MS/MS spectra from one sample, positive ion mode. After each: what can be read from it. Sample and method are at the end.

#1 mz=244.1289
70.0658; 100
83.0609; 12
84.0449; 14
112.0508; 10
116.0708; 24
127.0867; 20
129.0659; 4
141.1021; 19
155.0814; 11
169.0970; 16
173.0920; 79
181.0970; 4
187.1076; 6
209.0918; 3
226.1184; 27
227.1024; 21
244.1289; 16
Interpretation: Ion formula C10H18N3O4+; adduct and structure open. (p = 1.00). Observed at 71 s.

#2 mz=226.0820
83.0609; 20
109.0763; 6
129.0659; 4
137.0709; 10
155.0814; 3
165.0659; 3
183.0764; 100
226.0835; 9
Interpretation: Ion formula probably C9H12N3O4+. (p = 0.65). Observed at 72 s.

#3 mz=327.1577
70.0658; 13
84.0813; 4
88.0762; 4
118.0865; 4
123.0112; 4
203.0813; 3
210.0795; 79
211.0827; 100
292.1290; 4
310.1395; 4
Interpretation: Not annotated. Observed at 76 s.

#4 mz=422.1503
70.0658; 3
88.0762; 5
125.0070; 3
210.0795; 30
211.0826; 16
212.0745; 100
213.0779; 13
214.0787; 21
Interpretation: Unassigned. Observed at 76 s.

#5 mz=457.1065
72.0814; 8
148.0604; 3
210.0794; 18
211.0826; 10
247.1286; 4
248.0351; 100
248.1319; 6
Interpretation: Unassigned. Observed at 79 s.

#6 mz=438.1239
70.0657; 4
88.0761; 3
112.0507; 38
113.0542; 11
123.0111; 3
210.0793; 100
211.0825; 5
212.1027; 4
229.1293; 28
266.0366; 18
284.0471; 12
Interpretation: Not annotated. Observed at 81 s.

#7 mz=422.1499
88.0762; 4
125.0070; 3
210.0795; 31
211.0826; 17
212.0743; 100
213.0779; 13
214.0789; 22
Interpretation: Unassigned. Observed at 84 s.

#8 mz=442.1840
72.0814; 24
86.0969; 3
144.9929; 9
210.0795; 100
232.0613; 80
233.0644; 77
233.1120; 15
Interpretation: No confident match or formula. Observed at 86 s.

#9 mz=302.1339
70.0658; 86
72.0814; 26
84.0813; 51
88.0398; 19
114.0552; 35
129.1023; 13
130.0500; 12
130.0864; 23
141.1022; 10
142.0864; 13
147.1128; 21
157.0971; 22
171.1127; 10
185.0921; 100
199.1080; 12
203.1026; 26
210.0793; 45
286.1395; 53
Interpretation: C12H20N3O6+; most likely C12H19N3O6 as [M+H]+. No structure assigned. (p = 0.92). Observed at 93 s.

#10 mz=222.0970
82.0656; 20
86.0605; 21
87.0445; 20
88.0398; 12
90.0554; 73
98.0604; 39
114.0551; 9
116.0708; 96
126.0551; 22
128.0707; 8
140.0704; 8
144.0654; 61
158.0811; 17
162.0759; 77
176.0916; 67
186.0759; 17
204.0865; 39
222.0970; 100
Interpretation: C8H16NO6+; most likely C8H15NO6 as [M+H]+. No structure assigned. (p = 1.00). Observed at 94 s.

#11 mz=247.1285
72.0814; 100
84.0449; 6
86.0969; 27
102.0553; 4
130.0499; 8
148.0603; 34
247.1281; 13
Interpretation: [M+H]+ of Val-Glu (C10H18N2O5); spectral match. CC(C)C(N)C(=O)NC(CCC(=O)O)C(=O)O. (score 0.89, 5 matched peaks). Observed at 96 s.

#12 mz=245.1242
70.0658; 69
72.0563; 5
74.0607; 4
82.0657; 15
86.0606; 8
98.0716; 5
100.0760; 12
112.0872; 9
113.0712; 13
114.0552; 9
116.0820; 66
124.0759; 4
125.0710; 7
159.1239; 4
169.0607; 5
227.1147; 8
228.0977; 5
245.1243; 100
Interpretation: Ion formula C9H17N4O4+; adduct and structure open. (p = 0.99). Observed at 96 s.
Candidates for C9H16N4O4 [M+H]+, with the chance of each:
  11% N=C(N)NCCC(O)C(C(=O)O)N1CCC1=O
  89% something else

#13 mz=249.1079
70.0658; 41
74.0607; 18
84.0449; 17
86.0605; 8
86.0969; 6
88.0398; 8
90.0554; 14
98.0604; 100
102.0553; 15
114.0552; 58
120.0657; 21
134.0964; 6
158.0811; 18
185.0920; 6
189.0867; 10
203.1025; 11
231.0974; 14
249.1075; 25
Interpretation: C9H17N2O6+; most likely C9H16N2O6 as [M+H]+. No structure assigned. Likely class: Carboxylic acids and derivatives. (p = 0.96). Observed at 103 s.

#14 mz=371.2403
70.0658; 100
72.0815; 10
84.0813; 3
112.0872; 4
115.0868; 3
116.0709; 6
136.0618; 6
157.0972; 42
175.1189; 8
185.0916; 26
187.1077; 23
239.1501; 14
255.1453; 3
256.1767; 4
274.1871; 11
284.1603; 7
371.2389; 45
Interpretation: C16H31N6O4+; most likely C16H30N6O4 as [M+H]+. No structure assigned. (p = 0.99). Observed at 107 s.

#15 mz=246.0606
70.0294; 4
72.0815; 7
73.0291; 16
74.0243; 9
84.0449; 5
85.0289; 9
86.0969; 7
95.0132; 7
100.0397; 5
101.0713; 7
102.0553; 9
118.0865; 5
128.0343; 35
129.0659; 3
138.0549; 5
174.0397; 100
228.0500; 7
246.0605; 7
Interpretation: Ion formula C9H12NO7+; adduct and structure open. (p = 0.99). Observed at 111 s.

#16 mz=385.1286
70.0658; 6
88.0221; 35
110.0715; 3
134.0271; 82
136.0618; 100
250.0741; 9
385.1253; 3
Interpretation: Level 2: S-adenosylhomocysteine | C14H20N6O5S | [M+H]+ | Nc1ncnc2c1ncn2C1OC(CSCCC(N)C(=O)O)C(O)C1O. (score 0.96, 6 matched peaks). Observed at 111 s.

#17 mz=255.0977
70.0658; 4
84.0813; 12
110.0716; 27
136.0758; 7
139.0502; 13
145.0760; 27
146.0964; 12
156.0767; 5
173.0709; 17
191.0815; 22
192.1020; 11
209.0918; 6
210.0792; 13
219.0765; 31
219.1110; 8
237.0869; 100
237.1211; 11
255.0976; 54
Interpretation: Ion formula C11H15N2O5+; adduct and structure open. (p = 0.99). Observed at 112 s.

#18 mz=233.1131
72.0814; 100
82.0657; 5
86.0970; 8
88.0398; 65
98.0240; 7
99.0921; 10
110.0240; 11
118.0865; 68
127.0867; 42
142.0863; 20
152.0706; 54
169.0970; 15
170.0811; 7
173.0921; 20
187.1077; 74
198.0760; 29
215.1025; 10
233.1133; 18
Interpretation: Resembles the [M+H]+ spectrum of aspartylleucine (CC(C)CC(NC(=O)C(N)CC(=O)O)C(=O)O, m/z 247.1288); the precursor differs by -CH2. That gives C9H16N2O5 ([M+H]+). Probably one CH2 fewer (demethylated form or lower homolog); the site is not known. The scaffold is a hypothesis. Observed at 117 s.

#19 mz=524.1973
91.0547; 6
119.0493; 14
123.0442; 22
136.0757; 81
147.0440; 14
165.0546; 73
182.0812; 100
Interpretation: The ion is best explained as C21H34NO14+. Observed at 120 s.

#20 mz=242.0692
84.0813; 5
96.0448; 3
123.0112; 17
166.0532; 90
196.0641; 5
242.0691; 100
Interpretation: C7H16NO6S+; most likely C7H15NO6S as [M+H]+. No structure assigned. (p = 0.93). Observed at 131 s.

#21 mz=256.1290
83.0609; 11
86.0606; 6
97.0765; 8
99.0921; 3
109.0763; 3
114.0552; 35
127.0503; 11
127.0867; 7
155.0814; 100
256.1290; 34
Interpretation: Ion formula C11H18N3O4+; adduct and structure open. (p = 0.96). Observed at 135 s.

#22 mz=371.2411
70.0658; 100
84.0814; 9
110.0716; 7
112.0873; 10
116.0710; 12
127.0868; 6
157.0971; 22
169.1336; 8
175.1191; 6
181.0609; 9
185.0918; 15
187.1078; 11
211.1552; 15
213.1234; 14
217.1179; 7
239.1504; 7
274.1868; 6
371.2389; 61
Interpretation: C16H31N6O4+; most likely C16H30N6O4 as [M+H]+. No structure assigned. (p = 0.96). Observed at 138 s.

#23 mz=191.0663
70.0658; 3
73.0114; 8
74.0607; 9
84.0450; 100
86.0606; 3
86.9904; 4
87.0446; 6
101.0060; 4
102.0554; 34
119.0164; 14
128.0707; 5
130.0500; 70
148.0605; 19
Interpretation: C6H11N2O5+; most likely C6H10N2O5 as [M+H]+. No structure assigned. (p = 1.00). Observed at 140 s.
Candidates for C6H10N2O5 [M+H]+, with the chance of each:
  44% N-carbamyl-glutamine, NC(=O)NC(CCC(=O)O)C(=O)O
  4% 2-amino-5-carbamoyloxy-5-oxopentanoic acid, NC(=O)OC(=O)CCC(N)C(=O)O
  52% something else

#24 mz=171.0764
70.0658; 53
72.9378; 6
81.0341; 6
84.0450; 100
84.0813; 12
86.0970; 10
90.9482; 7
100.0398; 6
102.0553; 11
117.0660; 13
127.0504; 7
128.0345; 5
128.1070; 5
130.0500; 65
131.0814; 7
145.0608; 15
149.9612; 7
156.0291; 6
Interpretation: Ion formula C7H11N2O3+; adduct and structure open. (p = 0.99). Observed at 142 s.

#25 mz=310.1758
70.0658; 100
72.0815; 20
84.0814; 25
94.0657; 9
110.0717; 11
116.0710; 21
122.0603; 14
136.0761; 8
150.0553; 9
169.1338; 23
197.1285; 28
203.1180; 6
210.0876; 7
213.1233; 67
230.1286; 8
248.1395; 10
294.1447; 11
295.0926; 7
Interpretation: C15H24N3O4+; most likely C15H23N3O4 as [M+H]+. No structure assigned. (p = 0.98). Observed at 148 s.
Candidates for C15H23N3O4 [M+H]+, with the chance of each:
  30% Pro-Pro-Pro, O=C(O)C1CCCN1C(=O)C1CCCN1C(=O)C1CCCN1
  70% something else

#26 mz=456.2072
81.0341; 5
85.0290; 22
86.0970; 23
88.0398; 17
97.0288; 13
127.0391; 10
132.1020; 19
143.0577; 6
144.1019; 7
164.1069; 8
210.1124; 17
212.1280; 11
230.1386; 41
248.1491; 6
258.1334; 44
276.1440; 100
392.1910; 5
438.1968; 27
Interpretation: Ion formula C18H34NO12+; adduct and structure open. (p = 1.00). Observed at 157 s.

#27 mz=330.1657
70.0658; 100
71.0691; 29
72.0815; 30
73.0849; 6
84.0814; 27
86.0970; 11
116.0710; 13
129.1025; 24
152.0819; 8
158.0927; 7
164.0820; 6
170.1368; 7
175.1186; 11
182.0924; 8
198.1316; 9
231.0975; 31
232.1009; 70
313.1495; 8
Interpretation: C14H24N3O6+; most likely C14H23N3O6 as [M+H]+. No structure assigned. (p = 0.99). Observed at 163 s.

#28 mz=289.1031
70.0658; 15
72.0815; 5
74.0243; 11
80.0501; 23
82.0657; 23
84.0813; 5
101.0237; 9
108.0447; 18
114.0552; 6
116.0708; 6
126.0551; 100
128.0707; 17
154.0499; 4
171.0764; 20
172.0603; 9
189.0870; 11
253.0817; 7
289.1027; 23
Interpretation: C11H17N2O7+; most likely C11H16N2O7 as [M+H]+. No structure assigned. (p = 0.93). Observed at 164 s.

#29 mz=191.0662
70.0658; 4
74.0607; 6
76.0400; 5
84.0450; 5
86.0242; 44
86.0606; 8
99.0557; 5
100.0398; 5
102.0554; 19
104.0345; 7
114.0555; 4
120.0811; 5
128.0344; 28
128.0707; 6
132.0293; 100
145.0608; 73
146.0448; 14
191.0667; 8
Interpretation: C6H11N2O5+; most likely C6H10N2O5 as [M+H]+. No structure assigned. (p = 0.99). Observed at 168 s.
Candidates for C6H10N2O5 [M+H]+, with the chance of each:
  19% 4-amino-2-(carboxymethylamino)-4-oxobutanoic acid, NC(=O)CC(NCC(=O)O)C(=O)O (in silico)
  81% something else

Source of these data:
Organism: Streptomyces clavuligerus
Acquired on: Q Exactive
Genotype: nocE overexpression
Extract: methanol
Title: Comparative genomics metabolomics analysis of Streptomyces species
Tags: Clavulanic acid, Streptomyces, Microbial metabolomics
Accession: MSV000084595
